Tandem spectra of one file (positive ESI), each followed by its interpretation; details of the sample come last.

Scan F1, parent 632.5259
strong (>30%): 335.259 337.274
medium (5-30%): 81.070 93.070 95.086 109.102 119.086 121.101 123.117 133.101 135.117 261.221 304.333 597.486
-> Head-group and chain ions give diacylglycerol: DG 18:2_18:3, C39H66O5, [M+NH4]+. RT = 7.6 min.
Peak assignments: 81.070 C6H9+ | 93.070 C7H9+ | 95.086 C7H11+ | 109.102 C8H13+ | 119.086 C9H11+ | 121.101 C9H13+ | 123.117 C9H15+ | 133.101 C10H13+ | 135.117 C10H15+ | 261.221 C18H29O+ | 335.259 C21H35O3+ | 337.274 C21H37O3+ | 597.486 C39H65O4+ (loss of H2O + NH3)

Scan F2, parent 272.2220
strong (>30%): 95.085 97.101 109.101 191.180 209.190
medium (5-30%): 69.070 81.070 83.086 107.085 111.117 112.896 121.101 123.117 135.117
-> Ion formula C15H30NO3+; adduct and structure open. (p = 1.00). RT = 7.4 min.
Peak assignments: 69.070 C5H9+ | 81.070 C6H9+ | 83.086 C6H11+ | 95.085 C7H11+ | 97.101 C7H13+ | 107.085 C8H11+ | 109.101 C8H13+ | 111.117 C8H15+ | 121.101 C9H13+ | 123.117 C9H15+ | 135.117 C10H15+ | 191.180 C14H23+ (loss of CH7NO3) | 209.190 C14H25O+ (loss of CH5NO2)

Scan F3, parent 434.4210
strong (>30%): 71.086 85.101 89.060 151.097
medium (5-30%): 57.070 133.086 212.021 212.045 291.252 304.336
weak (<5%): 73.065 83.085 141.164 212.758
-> Likely formula C25H52O4 ([M+NH4]+, ion C25H56NO4+). (p = 0.97). RT = 7.6 min.
Peak assignments: 57.070 C4H9+ | 71.086 C5H11+ | 73.065 C4H9O+ | 83.085 C6H11+ | 85.101 C6H13+ | 141.164 C10H21+ | 151.097 C6H15O4+ | 291.252 C16H35O4+
Candidates for C25H52O4 [M+NH4]+, with the chance of each: 2-[2-(2-nonadecoxyethoxy)ethoxy]ethanol, CCCCCCCCCCCCCCCCCCCOCCOCCOCCO (0.19) | CCCCCCCCCCOCCOCCOCCOCCCCCCCCC (in silico) (0.12) | something else (0.69)

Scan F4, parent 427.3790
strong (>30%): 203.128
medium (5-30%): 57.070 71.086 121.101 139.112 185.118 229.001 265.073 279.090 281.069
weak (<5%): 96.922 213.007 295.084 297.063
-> Likely formula C26H50O4 ([M+H]+, ion C26H51O4+). Likely class: Fatty Acyls. (p = 0.99). RT = 7.5 min.
Peak assignments: 57.070 C4H9+ | 71.086 C5H11+ | 121.101 C9H13+ | 139.112 C9H15O+ | 185.118 C10H17O3+ | 203.128 C10H19O4+
Candidates for C26H50O4 [M+H]+, with the chance of each: Dioctyl sebacate, CCCCCCCCOC(=O)CCCCCCCCC(=O)OCCCCCCCC (0.23) | bis (2ethylhexyl) sebacate, CCCCC(CC)COC(=O)CCCCCCCCC(=O)OCC(CC)CCCC (0.17) | bis(2,2,4-trimethylpentyl) decanedioate, CC(C)CC(C)(C)COC(=O)CCCCCCCCC(=O)OCC(C)(C)CC(C)C (0.06) | bis(6-methylheptyl) decanedioate, CC(C)CCCCCOC(=O)CCCCCCCCC(=O)OCCCCCC(C)C (0.05) | bis(2-propylpentyl) decanedioate, CCCC(CCC)COC(=O)CCCCCCCCC(=O)OCC(CCC)CCC (0.03) | something else (0.46)

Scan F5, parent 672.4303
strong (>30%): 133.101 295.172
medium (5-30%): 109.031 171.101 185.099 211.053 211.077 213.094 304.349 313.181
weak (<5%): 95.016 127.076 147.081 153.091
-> Unknown. RT = 7.2 min

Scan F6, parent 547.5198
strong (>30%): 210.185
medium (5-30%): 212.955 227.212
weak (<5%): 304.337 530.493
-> The ion is best explained as C35H67N2O2+. RT = 7.4 min.
Peak assignments: 210.185 C13H24NO+ | 227.212 C13H27N2O+ | 530.493 C35H64NO2+ (loss of NH3)

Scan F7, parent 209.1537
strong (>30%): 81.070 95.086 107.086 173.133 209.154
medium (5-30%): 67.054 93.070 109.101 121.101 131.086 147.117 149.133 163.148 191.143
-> Ion formula C13H21O2+; adduct and structure open. (p = 1.00). RT = 7.1 min.
Peak assignments: 67.054 C5H7+ | 81.070 C6H9+ | 93.070 C7H9+ | 95.086 C7H11+ | 107.086 C8H11+ | 109.101 C8H13+ | 121.101 C9H13+ (loss of C4H8O2) | 131.086 C10H11+ (loss of C3H10O2) | 147.117 C11H15+ (loss of C2H6O2) | 149.133 C11H17+ (loss of C2H4O2) | 163.148 C12H19+ (loss of CH2O2) | 173.133 C13H17+ (loss of 2 H2O) | 191.143 C13H19O+ (loss of H2O) | 209.154 precursor

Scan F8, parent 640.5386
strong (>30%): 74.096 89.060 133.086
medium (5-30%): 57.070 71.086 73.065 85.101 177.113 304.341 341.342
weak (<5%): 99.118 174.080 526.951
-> Ion formula C34H74NO9+; adduct and structure open. Likely class: Organooxygen compounds. (p = 0.98). RT = 7.4 min.
Peak assignments: 57.070 C4H9+ | 71.086 C5H11+ | 73.065 C4H9O+ | 85.101 C6H13+ | 99.118 C7H15+ | 341.342 C22H45O2+

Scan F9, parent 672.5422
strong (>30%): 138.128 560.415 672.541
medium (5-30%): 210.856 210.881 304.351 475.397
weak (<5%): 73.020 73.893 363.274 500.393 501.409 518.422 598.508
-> Unknown. RT = 7.4 min

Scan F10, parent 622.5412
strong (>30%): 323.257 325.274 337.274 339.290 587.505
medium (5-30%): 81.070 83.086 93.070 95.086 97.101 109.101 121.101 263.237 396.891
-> DG 35:3, C38H68O5, [M+NH4]+; diacylglycerol by its class-specific fragments. RT = 7.7 min.
Peak assignments: 81.070 C6H9+ | 83.086 C6H11+ | 93.070 C7H9+ | 95.086 C7H11+ | 97.101 C7H13+ | 109.101 C8H13+ | 121.101 C9H13+ | 263.237 C18H31O+ | 323.257 C20H35O3+ | 325.274 C20H37O3+ | 337.274 C21H37O3+ | 339.290 C21H39O3+ | 587.505 C38H67O4+ (loss of H2O + NH3)

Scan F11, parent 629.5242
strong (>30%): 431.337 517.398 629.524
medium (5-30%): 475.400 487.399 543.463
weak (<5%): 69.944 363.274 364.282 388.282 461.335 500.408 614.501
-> No confident match or formula. RT = 7.4 min

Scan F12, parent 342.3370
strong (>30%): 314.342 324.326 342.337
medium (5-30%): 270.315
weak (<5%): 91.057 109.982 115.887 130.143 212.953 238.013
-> Likely formula C21H43NO2 ([M+H]+, ion C21H44NO2+). (p = 0.87). RT = 7.4 min.
Peak assignments: 270.315 C18H40N+ (loss of C3H4O2) | 314.342 C20H44NO+ (loss of CO) | 324.326 C21H42NO+ (loss of H2O) | 342.337 precursor

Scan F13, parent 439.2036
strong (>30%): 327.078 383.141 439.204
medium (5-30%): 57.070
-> Likely formula C26H31O4P ([M+H]+, ion C26H32O4P+). (p = 0.98). RT = 7.7 min.
Peak assignments: 57.070 C4H9+ | 327.078 C18H16O4P+ | 383.141 C22H24O4P+ (loss of C4H8) | 439.204 precursor
Candidates for C26H31O4P [M+H]+, with the chance of each: bis(4-tert-butylphenyl) phenyl phosphate, CC(C)(C)c1ccc(OP(=O)(Oc2ccccc2)Oc2ccc(C(C)(C)C)cc2)cc1 (0.16) | bis(2-tert-butylphenyl) phenyl phosphate, CC(C)(C)c1ccccc1OP(=O)(Oc1ccccc1)Oc1ccccc1C(C)(C)C (0.15) | (2,4-ditert-butylphenyl) diphenyl phosphate, CC(C)(C)c1ccc(OP(=O)(Oc2ccccc2)Oc2ccccc2)c(C(C)(C)C)c1 (0.05) | bis(3-tert-butylphenyl) phenyl phosphate, CC(C)(C)c1cccc(OP(=O)(Oc2ccccc2)Oc2cccc(C(C)(C)C)c2)c1 (0.03) | something else (0.61)

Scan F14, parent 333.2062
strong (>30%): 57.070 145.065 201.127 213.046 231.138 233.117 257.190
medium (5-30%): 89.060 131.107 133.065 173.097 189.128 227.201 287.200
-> Ion formula C20H29O4+; adduct and structure open. (p = 1.00). RT = 7.4 min.
Peak assignments: 57.070 C4H9+ | 131.107 C7H15O2+ | 133.065 C9H9O+ | 145.065 C10H9O+ | 173.097 C12H13O+ | 189.128 C13H17O+ | 201.127 C14H17O+ | 231.138 C15H19O2+ | 233.117 C14H17O3+ | 257.190 C18H25O+ (loss of C2H4O3) | 287.200 C19H27O2+ (loss of CH2O2)

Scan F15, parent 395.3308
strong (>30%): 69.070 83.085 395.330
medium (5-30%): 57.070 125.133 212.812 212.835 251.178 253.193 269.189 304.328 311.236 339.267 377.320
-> Ion formula C28H43O+; adduct and structure open. (p = 1.00). RT = 7.4 min.
Peak assignments: 57.070 C4H9+ | 69.070 C5H9+ | 83.085 C6H11+ | 125.133 C9H17+ | 251.178 C19H23+ | 269.189 C19H25O+ | 311.236 C22H31O+ (loss of C6H12) | 339.267 C24H35O+ (loss of C4H8) | 377.320 C28H41+ (loss of H2O) | 395.330 precursor

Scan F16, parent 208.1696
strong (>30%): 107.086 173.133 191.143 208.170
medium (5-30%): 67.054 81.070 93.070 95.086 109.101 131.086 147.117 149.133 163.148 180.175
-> Ion formula C13H22NO+; adduct and structure open. (p = 0.99). RT = 7.1 min.
Peak assignments: 67.054 C5H7+ | 81.070 C6H9+ | 93.070 C7H9+ | 95.086 C7H11+ | 107.086 C8H11+ | 109.101 C8H13+ (loss of C5H9NO) | 131.086 C10H11+ (loss of C3H11NO) | 147.117 C11H15+ (loss of C2H7NO) | 149.133 C11H17+ (loss of C2H5NO) | 163.148 C12H19+ (loss of CH3NO) | 173.133 C13H17+ (loss of H2O + NH3) | 180.175 C12H22N+ (loss of CO) | 191.143 C13H19O+ (loss of NH3) | 208.170 precursor

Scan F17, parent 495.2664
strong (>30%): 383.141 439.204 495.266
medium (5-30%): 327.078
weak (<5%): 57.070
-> Ion formula C30H40O4P+; adduct and structure open. (p = 0.94). RT = 7.7 min.
Peak assignments: 327.078 C18H16O4P+ | 383.141 C22H24O4P+ | 439.204 C26H32O4P+ (loss of C4H8) | 495.266 precursor
Candidates for C30H39O4P [M+H]+, with the chance of each: tris(4-tert-butylphenyl) phosphate, CC(C)(C)c1ccc(OP(=O)(Oc2ccc(C(C)(C)C)cc2)Oc2ccc(C(C)(C)C)cc2)cc1 (0.29) | tris[4-(2-methylpropyl)phenyl] phosphate, CC(C)Cc1ccc(OP(=O)(Oc2ccc(CC(C)C)cc2)Oc2ccc(CC(C)C)cc2)cc1 (0.07) | Tris(tert-butylphenyl) phosphate, CC(C)(C)c1ccccc1OP(=O)(Oc1ccccc1C(C)(C)C)Oc1ccccc1C(C)(C)C (0.06) | something else (0.58)

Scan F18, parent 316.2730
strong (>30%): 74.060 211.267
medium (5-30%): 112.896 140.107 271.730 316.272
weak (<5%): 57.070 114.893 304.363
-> No annotation. RT = 7.3 min

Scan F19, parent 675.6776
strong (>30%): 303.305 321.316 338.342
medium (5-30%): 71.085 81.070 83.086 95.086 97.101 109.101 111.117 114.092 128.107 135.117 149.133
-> Ion formula C44H87N2O2+; adduct and structure open. (p = 0.99). RT = 7.5 min.
Peak assignments: 71.085 C5H11+ | 81.070 C6H9+ | 83.086 C6H11+ | 95.086 C7H11+ | 97.101 C7H13+ | 109.101 C8H13+ | 111.117 C8H15+ | 114.092 C6H12NO+ | 128.107 C7H14NO+ | 135.117 C10H15+ | 149.133 C11H17+ | 303.305 C22H39+ | 321.316 C22H41O+ | 338.342 C22H44NO+

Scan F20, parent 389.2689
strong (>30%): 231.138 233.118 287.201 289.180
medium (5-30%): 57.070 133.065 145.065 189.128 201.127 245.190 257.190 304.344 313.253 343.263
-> Ion formula C24H37O4+; adduct and structure open. (p = 0.95). RT = 7.4 min.
Peak assignments: 57.070 C4H9+ | 133.065 C9H9O+ | 145.065 C10H9O+ | 189.128 C13H17O+ | 201.127 C14H17O+ | 231.138 C15H19O2+ | 233.118 C14H17O3+ | 245.190 C17H25O+ | 257.190 C18H25O+ | 287.201 C19H27O2+ | 289.180 C18H25O3+ | 313.253 C22H33O+ (loss of C2H4O3) | 343.263 C23H35O2+ (loss of CH2O2)

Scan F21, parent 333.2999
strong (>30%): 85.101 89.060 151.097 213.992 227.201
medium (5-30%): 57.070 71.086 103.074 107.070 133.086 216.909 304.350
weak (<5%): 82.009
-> Likely formula C19H40O4 ([M+H]+, ion C19H41O4+). (p = 0.93). RT = 7.2 min.
Peak assignments: 57.070 C4H9+ | 71.086 C5H11+ | 85.101 C6H13+ | 107.070 C4H11O3+ | 151.097 C6H15O4+
Candidates for C19H40O4 [M+H]+, with the chance of each: 2-[2-(2-tridecoxyethoxy)ethoxy]ethanol, CCCCCCCCCCCCCOCCOCCOCCO (0.48) | 2-[2-[2-(11-methyldodecoxy)ethoxy]ethoxy]ethanol, CC(C)CCCCCCCCCCOCCOCCOCCO (0.04) | something else (0.48)

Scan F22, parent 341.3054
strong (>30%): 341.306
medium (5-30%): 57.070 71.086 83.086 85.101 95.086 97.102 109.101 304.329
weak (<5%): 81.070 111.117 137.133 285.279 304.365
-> Ion formula C21H41O3+; adduct and structure open. (p = 1.00). RT = 7.3 min.
Peak assignments: 57.070 C4H9+ | 71.086 C5H11+ | 81.070 C6H9+ | 83.086 C6H11+ | 85.101 C6H13+ | 95.086 C7H11+ | 97.102 C7H13+ | 109.101 C8H13+ | 111.117 C8H15+ | 137.133 C10H17+ | 285.279 C18H37O2+ (loss of C3H4O) | 341.306 precursor

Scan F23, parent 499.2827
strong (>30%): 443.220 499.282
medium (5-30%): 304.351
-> [M+H]+ of C28H38N2O6: Teludipine, CCOC(=O)C1=C(C)NC(CN(C)C)=C(C(=O)OCC)C1c1ccccc1C=CC(=O)OC(C)(C)C. (p = 0.90). RT = 7.3 min.
Peak assignments: 443.220 C24H31N2O6+ (loss of C4H8) | 499.282 precursor
Candidates for C28H38N2O6 [M+H]+, with the chance of each: Teludipine, CCOC(=O)C1=C(C)NC(CN(C)C)=C(C(=O)OCC)C1c1ccccc1C=CC(=O)OC(C)(C)C (0.90) | something else (0.10)

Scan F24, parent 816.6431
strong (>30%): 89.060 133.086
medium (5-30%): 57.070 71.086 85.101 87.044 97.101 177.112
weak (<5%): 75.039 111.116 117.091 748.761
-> Likely formula C42H86O13 ([M+NH4]+, ion C42H90NO13+). Likely class: Organooxygen compounds. (p = 0.96). RT = 7.3 min.
Peak assignments: 57.070 C4H9+ | 71.086 C5H11+ | 85.101 C6H13+ | 87.044 C4H7O2+ | 89.060 C4H9O2+ | 97.101 C7H13+ | 111.116 C8H15+ | 117.091 C6H13O2+ | 133.086 C6H13O3+ | 177.112 C8H17O4+
Candidates for C42H86O13 [M+NH4]+, with the chance of each: CCCCCCCCCCCCCCCCCCOCCOCCOCCOCCOCCOCCOCCOCCOCCOCCOCCOCCO (0.49) | something else (0.51)

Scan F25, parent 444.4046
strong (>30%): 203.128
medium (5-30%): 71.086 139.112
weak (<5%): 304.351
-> Likely formula C26H50O4 ([M+NH4]+, ion C26H54NO4+). (p = 0.97). RT = 7.5 min.
Peak assignments: 71.086 C5H11+ | 139.112 C9H15O+ | 203.128 C10H19O4+
Candidates for C26H50O4 [M+NH4]+, with the chance of each: Dioctyl sebacate, CCCCCCCCOC(=O)CCCCCCCCC(=O)OCCCCCCCC (0.13) | bis(2,2,4-trimethylpentyl) decanedioate, CC(C)CC(C)(C)COC(=O)CCCCCCCCC(=O)OCC(C)(C)CC(C)C (0.07) | bis(6-methylheptyl) decanedioate, CC(C)CCCCCOC(=O)CCCCCCCCC(=O)OCCCCCC(C)C (0.06) | bis (2ethylhexyl) sebacate, CCCCC(CC)COC(=O)CCCCCCCCC(=O)OCC(CC)CCCC (0.06) | bis(2-propylpentyl) decanedioate, CCCC(CCC)COC(=O)CCCCCCCCC(=O)OCC(CCC)CCC (0.03) | something else (0.65)

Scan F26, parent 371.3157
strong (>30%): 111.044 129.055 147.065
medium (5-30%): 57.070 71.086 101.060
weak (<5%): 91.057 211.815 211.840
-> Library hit: Di(2-ethylhexyl) adipate; C22H42O4; [M+H]+; C(CC)(CCCC)COC(=O)CCCCC(=O)OCC(CC)CCCC. RT = 7.4 min.
Peak assignments: 57.070 C4H9+ (piece *CCCC) | 71.086 C5H11+ | 101.060 C5H9O2+ | 111.044 C6H7O2+ | 129.055 C6H9O3+ | 147.065 C6H11O4+

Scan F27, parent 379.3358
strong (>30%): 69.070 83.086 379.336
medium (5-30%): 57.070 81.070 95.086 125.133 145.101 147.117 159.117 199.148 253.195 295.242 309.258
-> Ion formula C28H43+; adduct and structure open. (p = 1.00). RT = 7.7 min.
Peak assignments: 57.070 C4H9+ | 69.070 C5H9+ | 81.070 C6H9+ | 83.086 C6H11+ | 95.086 C7H11+ | 125.133 C9H17+ | 145.101 C11H13+ | 147.117 C11H15+ | 159.117 C12H15+ | 199.148 C15H19+ | 253.195 C19H25+ | 295.242 C22H31+ (loss of C6H12) | 309.258 C23H33+ (loss of C5H10) | 379.336 precursor
Candidates, with the chance of each: Ergosterol, CC(C)C(C)C=CC(C)C1CCC2C3=CC=C4CC(O)CCC4(C)C3CCC21C as [M+H-H2O]+ (0.26) | CC(C)C(C)C=CC(C)C1CCC2C3C(O)C=C4CC(O)CCC4(C)C3CCC12C as [M+H-2H2O]+ (0.08) | CC1=C(C=CC2=CCCC3(C)C2CCC3C(C)C=CC(C)C(C)C)CC(O)CC1 as [M+H-H2O]+ (0.04) | ergosta-7,22-diene-3beta,6beta-diol, CC(C)C(C)C=CC(C)C1CCC2C3=CC(O)C4CC(O)CCC4(C)C3CCC21C as [M+H-2H2O]+ (0.03) | something else (0.59)

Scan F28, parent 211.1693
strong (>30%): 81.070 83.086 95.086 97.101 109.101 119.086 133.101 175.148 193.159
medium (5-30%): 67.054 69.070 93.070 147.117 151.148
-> Ion formula C13H23O2+; adduct and structure open. (p = 1.00). RT = 7.1 min.
Peak assignments: 67.054 C5H7+ | 69.070 C5H9+ | 81.070 C6H9+ | 83.086 C6H11+ | 93.070 C7H9+ | 95.086 C7H11+ | 97.101 C7H13+ | 109.101 C8H13+ | 133.101 C10H13+ (loss of C3H10O2) | 147.117 C11H15+ (loss of C2H8O2) | 151.148 C11H19+ (loss of C2H4O2) | 175.148 C13H19+ (loss of 2 H2O) | 193.159 C13H21O+ (loss of H2O)

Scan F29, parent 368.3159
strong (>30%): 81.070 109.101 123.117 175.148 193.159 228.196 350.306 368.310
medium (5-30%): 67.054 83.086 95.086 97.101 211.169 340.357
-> Ion formula C22H42NO3+; adduct and structure open. (p = 0.98). RT = 7.1 min.
Peak assignments: 67.054 C5H7+ | 81.070 C6H9+ | 83.086 C6H11+ | 95.086 C7H11+ | 97.101 C7H13+ | 109.101 C8H13+ | 123.117 C9H15+ | 175.148 C13H19+ | 193.159 C13H21O+ | 211.169 C13H23O2+ | 228.196 C13H26NO2+ | 350.306 C22H40NO2+ (loss of H2O)

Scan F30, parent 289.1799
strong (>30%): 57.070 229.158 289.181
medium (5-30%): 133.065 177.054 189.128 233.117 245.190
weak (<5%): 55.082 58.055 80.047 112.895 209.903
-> Ion formula C18H25O3+; adduct and structure open. (p = 0.98). RT = 7.4 min.
Peak assignments: 57.070 C4H9+ | 133.065 C9H9O+ | 177.054 C10H9O3+ | 189.128 C13H17O+ | 229.158 C16H21O+ (loss of C2H4O2) | 233.117 C14H17O3+ (loss of C4H8) | 245.190 C17H25O+ (loss of CO2) | 289.181 precursor

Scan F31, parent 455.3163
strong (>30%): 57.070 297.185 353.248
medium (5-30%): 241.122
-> Ion formula probably C29H43O4+. (p = 0.53). RT = 7.3 min.
Peak assignments: 57.070 C4H9+ | 241.122 C16H17O2+ | 297.185 C20H25O2+ | 353.248 C24H33O2+

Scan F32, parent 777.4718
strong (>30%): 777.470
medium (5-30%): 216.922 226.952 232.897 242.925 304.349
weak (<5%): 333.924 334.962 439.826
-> Unknown. RT = 7.6 min

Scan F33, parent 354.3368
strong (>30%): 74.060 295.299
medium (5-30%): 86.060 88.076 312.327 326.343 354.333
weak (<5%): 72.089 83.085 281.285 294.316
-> Likely formula C22H43NO2 ([M+H]+, ion C22H44NO2+). (p = 0.87). RT = 7.3 min.
Peak assignments: 74.060 C3H8NO+ | 86.060 C4H8NO+ | 88.076 C4H10NO+ | 281.285 C19H37O+ (loss of C3H7NO) | 294.316 C20H40N+ (loss of C2H4O2) | 295.299 C20H39O+ (loss of C2H5NO) | 312.327 C20H42NO+ (loss of C2H2O) | 326.343 C21H44NO+ (loss of CO) | 354.333 precursor

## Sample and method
Source: Komagataella phaffii
Instrument: Q Exactive HF
Preparation in this study: Yeast lipid extract; 2D LC with HILIC (BEH Amide) void volume passed to RP (HSS T3) column; Q Exactive HF, data-dependent MS/MS, positive mode.
Sample: material: yeast cells lipid extract; method: 2D HILIC-RP LC-MS/MS, positive mode, Q Exactive HF, data-dependent
Title: Komagataella phaffii lipids 2D RP HILIC
